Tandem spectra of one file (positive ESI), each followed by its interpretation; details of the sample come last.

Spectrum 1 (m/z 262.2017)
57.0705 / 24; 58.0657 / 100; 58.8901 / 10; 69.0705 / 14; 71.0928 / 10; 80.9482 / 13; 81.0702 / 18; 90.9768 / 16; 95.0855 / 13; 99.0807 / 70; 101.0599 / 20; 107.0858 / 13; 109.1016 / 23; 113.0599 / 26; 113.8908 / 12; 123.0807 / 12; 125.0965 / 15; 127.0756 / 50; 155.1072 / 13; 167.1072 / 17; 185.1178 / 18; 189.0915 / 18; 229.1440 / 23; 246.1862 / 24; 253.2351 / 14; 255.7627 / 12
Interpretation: Composition C13H28NO4+; not identified further. Confidence 0.90. Elutes at 176 s.
Annotated peaks: 185.1178 C10H17O3+ loss of C3H11NO; 167.1072 C10H15O2+ loss of C3H13NO2; 127.0756 C7H11O2+ loss of C6H17NO2; 125.0965 C8H13O+ loss of C5H15NO3; 123.0807 C8H11O+ loss of C5H17NO3; 113.0599 C6H9O2+ loss of C7H19NO2; 109.1016 C8H13+ loss of C5H15NO4; 107.0858 C8H11+ loss of C5H17NO4; 101.0599 C5H9O2+ loss of C8H19NO2; 99.0807 C6H11O+ loss of C7H17NO3; 95.0855 C7H11+ loss of C6H17NO4; 81.0702 C6H9+ loss of C7H19NO4; 69.0705 C5H9+ loss of C8H19NO4; 57.0705 C4H9+

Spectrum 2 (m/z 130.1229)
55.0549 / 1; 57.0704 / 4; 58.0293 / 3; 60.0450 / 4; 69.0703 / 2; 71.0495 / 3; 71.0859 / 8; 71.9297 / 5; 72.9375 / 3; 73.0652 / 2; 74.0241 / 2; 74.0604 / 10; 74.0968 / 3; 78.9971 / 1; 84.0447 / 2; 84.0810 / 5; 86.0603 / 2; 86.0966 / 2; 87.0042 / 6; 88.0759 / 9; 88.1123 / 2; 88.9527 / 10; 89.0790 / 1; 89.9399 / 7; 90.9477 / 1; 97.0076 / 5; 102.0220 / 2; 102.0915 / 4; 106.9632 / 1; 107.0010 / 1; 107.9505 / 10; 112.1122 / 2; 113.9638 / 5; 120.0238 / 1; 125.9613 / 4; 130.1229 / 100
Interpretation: Likely formula C7H15NO ([M+H]+, ion C7H16NO+). Confidence 0.97. Elutes at 153 s.
Annotated peaks: 130.1229 precursor; 112.1122 C7H14N+ loss of H2O; 102.0915 C5H12NO+ loss of C2H4; 88.1123 C5H14N+ loss of C2H2O; 88.0759 C4H10NO+ loss of C3H6; 86.0966 C5H12N+ loss of C2H4O; 86.0603 C4H8NO+ loss of C3H8; 84.0810 C5H10N+ loss of C2H6O; 74.0968 C4H12N+ loss of C3H4O; 74.0604 C3H8NO+ loss of C4H8; 73.0652 C4H9O+ loss of C3H7N; 71.0859 C5H11+ loss of C2H5NO; 71.0495 C4H7O+ loss of C3H9N; 69.0703 C5H9+ loss of C2H7NO; 60.0450 C2H6NO+ loss of C5H10; 58.0293 C2H4NO+ loss of C5H12; 57.0704 C4H9+ loss of C3H7NO; 55.0549 C4H7+ loss of C3H9NO

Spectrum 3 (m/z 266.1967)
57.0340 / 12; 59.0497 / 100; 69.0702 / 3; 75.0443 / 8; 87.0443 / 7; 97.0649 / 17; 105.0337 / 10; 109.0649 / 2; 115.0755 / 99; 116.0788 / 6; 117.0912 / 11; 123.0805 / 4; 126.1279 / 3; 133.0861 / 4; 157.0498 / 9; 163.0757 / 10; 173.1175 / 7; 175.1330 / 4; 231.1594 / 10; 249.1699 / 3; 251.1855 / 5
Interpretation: Likely formula C12H24O5 ([M+NH4]+, ion C12H28NO5+). Likely class: Organooxygen compounds. Confidence 0.98. Elutes at 156 s.
Annotated peaks: 231.1594 C12H23O4+ loss of H2O + NH3; 173.1175 C9H17O3+ loss of C3H11NO2; 133.0861 C6H13O3+ loss of C6H15NO2; 123.0805 C8H11O+ loss of C4H17NO4; 117.0912 C6H13O2+ loss of C6H15NO3; 115.0755 C6H11O2+ loss of C6H17NO3; 105.0337 C7H5O+ loss of C5H23NO4; 97.0649 C6H9O+ loss of C6H19NO4; 87.0443 C4H7O2+ loss of C8H21NO3; 75.0443 C3H7O2+ loss of C9H21NO3; 59.0497 C3H7O+; 57.0340 C3H5O+

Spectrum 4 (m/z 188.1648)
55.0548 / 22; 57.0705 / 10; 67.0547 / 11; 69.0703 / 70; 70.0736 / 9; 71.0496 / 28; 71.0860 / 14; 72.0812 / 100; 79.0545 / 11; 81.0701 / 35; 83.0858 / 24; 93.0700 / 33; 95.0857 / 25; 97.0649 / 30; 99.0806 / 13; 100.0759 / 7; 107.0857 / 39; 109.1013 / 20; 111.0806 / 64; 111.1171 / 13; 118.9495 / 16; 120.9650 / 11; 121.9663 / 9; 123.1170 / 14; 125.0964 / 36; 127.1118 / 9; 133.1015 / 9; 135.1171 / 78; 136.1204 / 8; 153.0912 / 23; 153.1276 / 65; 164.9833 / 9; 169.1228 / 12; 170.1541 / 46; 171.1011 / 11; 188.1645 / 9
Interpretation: Composition C10H22NO2+; not identified further. Confidence 1.00. Elutes at 168 s.
Annotated peaks: 188.1645 precursor; 170.1541 C10H20NO+ loss of H2O; 153.1276 C10H17O+ loss of H2O + NH3; 135.1171 C10H15+ loss of 2 H2O + NH3; 127.1118 C8H15O+ loss of C2H7NO; 125.0964 C8H13O+ loss of C2H9NO; 123.1170 C9H15+ loss of CH7NO2; 111.1171 C8H15+ loss of C2H7NO2; 111.0806 C7H11O+ loss of C3H11NO; 109.1013 C8H13+ loss of C2H9NO2; 107.0857 C8H11+ loss of C2H11NO2; 99.0806 C6H11O+ loss of C4H11NO; 97.0649 C6H9O+ loss of C4H13NO; 95.0857 C7H11+ loss of C3H11NO2; 93.0700 C7H9+ loss of C3H13NO2; 83.0858 C6H11+ loss of C4H11NO2; 81.0701 C6H9+ loss of C4H13NO2; 79.0545 C6H7+ loss of C4H15NO2; 71.0860 C5H11+ loss of C5H11NO2; 71.0496 C4H7O+ loss of C6H15NO; 69.0703 C5H9+ loss of C5H13NO2; 67.0547 C5H7+ loss of C5H15NO2; 57.0705 C4H9+ loss of C6H13NO2; 55.0548 C4H7+ loss of C6H15NO2

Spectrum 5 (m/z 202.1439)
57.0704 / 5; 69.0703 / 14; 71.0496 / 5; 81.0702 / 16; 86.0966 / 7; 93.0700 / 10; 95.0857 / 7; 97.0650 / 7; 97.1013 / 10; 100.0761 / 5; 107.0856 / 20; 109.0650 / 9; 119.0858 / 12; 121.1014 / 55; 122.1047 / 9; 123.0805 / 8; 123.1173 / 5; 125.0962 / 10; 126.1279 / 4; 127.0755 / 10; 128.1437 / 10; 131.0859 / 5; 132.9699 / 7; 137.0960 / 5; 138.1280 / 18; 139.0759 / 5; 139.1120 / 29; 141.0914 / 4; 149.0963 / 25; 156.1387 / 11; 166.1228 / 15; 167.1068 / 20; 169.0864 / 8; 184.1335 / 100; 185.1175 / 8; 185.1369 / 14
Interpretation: Composition C10H20NO3+; not identified further. Confidence 0.95. Elutes at 166 s.
Annotated peaks: 185.1175 C10H17O3+ loss of NH3; 184.1335 C10H18NO2+ loss of H2O; 167.1068 C10H15O2+ loss of H2O + NH3; 166.1228 C10H16NO+ loss of 2 H2O; 156.1387 C9H18NO+ loss of CH2O2; 149.0963 C10H13O+ loss of 2 H2O + NH3; 141.0914 C8H13O2+ loss of C2H7NO; 139.1120 C9H15O+ loss of CH5NO2; 139.0759 C8H11O2+ loss of C2H9NO; 138.1280 C9H16N+ loss of CH2O2 + H2O; 137.0960 C9H13O+ loss of CH7NO2; 131.0859 C10H11+ loss of H9NO3; 128.1437 C8H18N+ loss of C2H2O3; 127.0755 C7H11O2+ loss of C3H9NO; 126.1279 C8H16N+ loss of C2H4O3; 125.0962 C8H13O+ loss of C2H7NO2; 123.1173 C9H15+ loss of CH5NO3; 123.0805 C8H11O+ loss of C2H9NO2; 121.1014 C9H13+ loss of CH7NO3; 119.0858 C9H11+ loss of CH9NO3; 109.0650 C7H9O+ loss of C3H11NO2; 107.0856 C8H11+ loss of C2H9NO3; 100.0761 C5H10NO+ loss of C5H10O2; 97.1013 C7H13+ loss of C3H7NO3; 97.0650 C6H9O+ loss of C4H11NO2; 95.0857 C7H11+ loss of C3H9NO3; 93.0700 C7H9+ loss of C3H11NO3; 86.0966 C5H12N+ loss of C5H8O3; 81.0702 C6H9+ loss of C4H11NO3; 71.0496 C4H7O+ loss of C6H13NO2; 69.0703 C5H9+ loss of C5H11NO3; 57.0704 C4H9+ loss of C6H11NO3

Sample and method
Instrument: Q Exactive
Run type: blank
Method: C18 positive mode DDA Q Exactive
Title: Maternal Infant Mouse Antibiotics
